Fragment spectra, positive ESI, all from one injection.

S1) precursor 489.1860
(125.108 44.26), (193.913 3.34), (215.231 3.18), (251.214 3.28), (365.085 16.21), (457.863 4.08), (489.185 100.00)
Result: Unassigned. Eluted at 2.1 min.

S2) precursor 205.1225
(91.054 5.32) "C7H7+", (93.070 37.82) "C7H9+", (121.065 100.00) "C8H9O+", (146.060 11.30), (148.112 5.11), (159.118 4.29) "C12H15+", (188.071 13.24), (205.121 14.60) "C13H17O2+ (precursor)"
Result: Ion formula C13H17O2+; adduct and structure open. Eluted at 1.5 min.

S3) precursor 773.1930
(135.043 4.31) "C8H7O2+", (163.039 100.00) "C9H7O3+", (287.055 4.57) "C15H11O6+", (299.055 39.18) "C16H11O6+", (329.065 77.29) "C17H13O7+", (339.087 4.48) "C19H15O6+", (353.066 31.40) "C19H13O7+", (365.065 4.20) "C20H13O7+", (373.262 4.42), (383.078 17.08), (395.078 7.76) "C21H15O8+", (413.088 5.98) "C21H17O9+", (431.099 12.66), (449.110 22.75) "C21H21O11+"
Result: Likely formula C36H36O19 ([M+H]+, ion C36H37O19+). Class: Flavonoids. Eluted at 2.4 min.
Ranked candidates for C36H36O19 [M+H]+: 0.14 O=C(C=Cc1ccc(O)c(O)c1)OCC1OC(OC2C(c3c(O)cc4oc(-c5ccc(O)c(O)c5)cc(=O)c4c3O)OC(CO)C(O)C2O)C(O)C(O)C1O (in silico); 0.06 O=C(C=Cc1ccc(O)c(O)c1)OCC1OC(Oc2cc3oc(-c4ccc(O)c(O)c4)cc(=O)c3c(O)c2C2OC(CO)C(O)C(O)C2O)C(O)C(O)C1O (in silico); 0.80 something else

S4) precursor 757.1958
(119.049 5.60) "C8H7O+", (147.044 100.00) "C9H7O2+", (163.039 8.23) "C9H7O3+", (287.055 4.38) "C15H11O6+", (291.088 9.02), (299.055 24.28) "C16H11O6+", (313.070 4.37) "C17H13O6+", (325.071 4.10) "C18H13O6+", (329.066 40.16) "C17H13O7+", (353.067 16.94) "C19H13O7+", (383.077 7.64) "C20H15O8+", (395.078 9.94) "C21H15O8+", (413.088 6.60) "C21H17O9+", (431.099 11.06) "C21H19O10+", (449.110 10.24)
Result: [M+H]+ of C36H36O18: Isoorientin 2''-[p-coumaroyl-(->6)-glucoside], O=C(C=Cc1ccc(O)cc1)OCC1OC(OC2C(c3c(O)cc4oc(-c5ccc(O)c(O)c5)cc(=O)c4c3O)OC(CO)C(O)C2O)C(O)C(O)C1O, or an isomer much like it. Class: Flavonoids. Eluted at 2.5 min.
Ranked candidates for C36H36O18 [M+H]+: 0.10 Isoorientin 2''-[p-coumaroyl-(->6)-glucoside], O=C(C=Cc1ccc(O)cc1)OCC1OC(OC2C(c3c(O)cc4oc(-c5ccc(O)c(O)c5)cc(=O)c4c3O)OC(CO)C(O)C2O)C(O)C(O)C1O; 0.07 O=C(C=Cc1ccc(O)cc1)OCC1OC(Oc2cc3oc(-c4ccc(O)c(O)c4)cc(=O)c3c(O)c2C2OC(CO)C(O)C(O)C2O)C(O)C(O)C1O (in silico); 0.83 something else

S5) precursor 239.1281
(79.054 11.80) "C6H7+", (81.070 43.97) "C6H9+", (83.049 29.88) "C5H7O+", (91.054 17.54) "C7H7+", (93.070 37.74) "C7H9+", (95.049 10.68) "C6H7O+", (97.065 18.08) "C6H9O+", (105.070 11.93) "C8H9+", (107.049 9.77) "C7H7O+", (107.086 8.23) "C8H11+", (109.065 35.13) "C7H9O+", (119.049 12.76) "C8H7O+", (119.086 8.87) "C9H11+", (121.065 4.13) "C8H9O+", (125.060 4.48) "C7H9O2+", (127.075 10.95) "C7H11O2+", (133.101 8.64) "C10H13+", (135.117 15.41) "C10H15+", (137.060 68.70) "C8H9O2+", (137.096 4.78) "C9H13O+", (145.101 11.89) "C11H13+", (147.117 16.66) "C11H15+", (155.070 4.87) "C8H11O3+", (157.101 8.23) "C12H13+", (161.097 8.78) "C11H13O+", (163.112 4.34) "C11H15O+", (165.055 4.87) "C9H9O3+", (173.096 23.86) "C12H13O+", (175.112 21.08) "C12H15O+", (179.107 16.14) "C11H15O2+", (183.065 4.02) "C9H11O4+", (191.107 17.72) "C12H15O2+", (193.122 14.32) "C12H17O2+", (203.107 12.88) "C13H15O2+", (221.117 29.52) "C13H17O3+", (239.128 100.00) "C13H19O4+ (precursor)"
Result: Likely formula C13H18O4 ([M+H]+, ion C13H19O4+). Eluted at 1.6 min.

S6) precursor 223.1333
(83.049 13.48) "C5H7O+", (91.054 15.69) "C7H7+", (93.070 87.65) "C7H9+", (95.049 12.11) "C6H7O+", (97.065 4.54) "C6H9O+", (107.086 13.13) "C8H11+", (109.065 4.00) "C7H9O+", (111.081 4.97) "C7H11O+", (121.065 100.00) "C8H9O+", (121.101 9.77) "C9H13+", (127.075 14.16) "C7H11O2+", (131.085 5.26) "C10H11+", (135.081 4.99) "C9H11O+", (135.117 4.19), (139.075 5.04) "C8H11O2+", (145.101 9.28) "C11H13+", (149.096 17.31), (159.117 16.32) "C12H15+", (163.112 5.46) "C11H15O+", (175.112 10.17) "C12H15O+", (177.128 9.82) "C12H17O+", (179.107 4.06), (187.112 12.66) "C13H15O+", (205.121 16.32) "C13H17O2+", (223.133 18.80) "C13H19O3+ (precursor)"
Result: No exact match. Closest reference: a known compound, CC(=O)CCCCC(=O)CCCCC(=O)O ([M+H-H2O]+ 211.1329), shifted by +12.0000 (+C). (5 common, 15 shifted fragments) Ion formula C13H19O3+. The scaffold is a hypothesis. Eluted at 1.4 min.

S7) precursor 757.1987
(119.049 6.43), (147.044 100.00) "C9H7O2+", (291.086 7.50) "C15H15O6+", (299.055 24.15) "C16H11O6+", (329.066 42.97) "C17H13O7+", (353.066 21.01) "C19H13O7+", (383.077 8.82) "C20H15O8+", (395.077 7.19), (413.087 7.35) "C21H17O9+", (431.097 10.77), (449.108 10.52) "C21H21O11+"
Result: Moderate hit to Isoorientin-2''-O-(6'''-(E)-P-coumaroyl)-glucoside, O=C(C=Cc1ccc(O)cc1)OCC1OC(OC2C(c3c(O)cc4oc(-c5ccc(O)c(O)c5)cc(=O)c4c3O)OC(CO)C(O)C2O)C(O)C(O)C1O; C36H36O18 as [M+H]+. The formula is firmer than the structure. Belongs to Phenylpropanoids and polyketides / Flavonoids. Eluted at 2.4 min.

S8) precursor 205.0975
(93.070 9.55), (118.065 9.41) "C8H8N+", (121.065 23.06), (132.081 4.82) "C9H10N+", (144.081 12.83) "C10H10N+", (146.060 71.97) "C9H8NO+", (159.092 7.84) "C10H11N2+", (170.060 4.70) "C11H8NO+", (188.071 100.00) "C11H10NO2+"
Result: [M+H]+, C11H12N2O2, NC(Cc1c[nH]c2ccccc12)C(=O)O, Tryptophan [level 2] The isomer O=C(O)CNCc1c[nH]c2ccccc12 fits about as well. Compound class: Organoheterocyclic compounds > Indoles and derivatives. Eluted at 1.3 min.

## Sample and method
Species: Cucumis melo
MS platform: q-exactive
Treatment: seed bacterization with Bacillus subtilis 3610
Material: leaf
Time: 45 days plant
Project: Bacterized plants 2 - control and 3610
Tags: Bacillus, melon
Repository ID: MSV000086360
